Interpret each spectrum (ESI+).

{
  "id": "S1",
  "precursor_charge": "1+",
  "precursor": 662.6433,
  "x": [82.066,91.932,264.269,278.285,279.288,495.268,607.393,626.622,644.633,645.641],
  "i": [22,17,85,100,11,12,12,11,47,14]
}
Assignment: Level 3: Cer 43:2;O2 | C43H83NO3 | [M+H]+. It comes off at 886 s.
Peak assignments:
- m/z 278.285 C19H36N+
- m/z 264.269 C18H34N+
- m/z 82.066 C5H8N+

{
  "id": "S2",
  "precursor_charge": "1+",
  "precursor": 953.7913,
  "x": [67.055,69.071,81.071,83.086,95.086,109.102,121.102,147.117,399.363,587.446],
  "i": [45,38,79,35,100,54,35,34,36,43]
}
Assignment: Ion formula C59H105N2O7+; adduct and structure open. This ion alone may not settle the call. Estimated probability 0.94. It comes off at 890 s.
Peak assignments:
- m/z 587.446 C35H59N2O5+
- m/z 147.117 C11H15+
- m/z 121.102 C9H13+
- m/z 109.102 C8H13+
- m/z 95.086 C7H11+
- m/z 83.086 C6H11+
- m/z 81.071 C6H9+
- m/z 69.071 C5H9+
- m/z 67.055 C5H7+

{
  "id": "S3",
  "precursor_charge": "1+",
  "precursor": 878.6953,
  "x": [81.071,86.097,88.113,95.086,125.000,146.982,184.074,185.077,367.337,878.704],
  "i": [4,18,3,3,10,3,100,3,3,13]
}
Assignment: Lipid PC O-44:5 (C52H96NO7P, [M+H]+); chains and positions are not fixed. Estimated probability 0.97. It comes off at 907 s.
Peak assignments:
- m/z 878.704 C52H97NO7P+ precursor
- m/z 184.074 C5H15NO4P+
- m/z 125.000 C2H6O4P+
- m/z 86.097 C5H12N+
- m/z 81.071 C6H9+

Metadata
Organism or sample type: Homo sapiens
Instrument: Q-Exactive
Preparation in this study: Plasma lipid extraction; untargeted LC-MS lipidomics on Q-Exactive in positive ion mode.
Clinical group: early-stage lung cancer
Method: positive mode LC-MS, Q-Exactive
Material: plasma
Study: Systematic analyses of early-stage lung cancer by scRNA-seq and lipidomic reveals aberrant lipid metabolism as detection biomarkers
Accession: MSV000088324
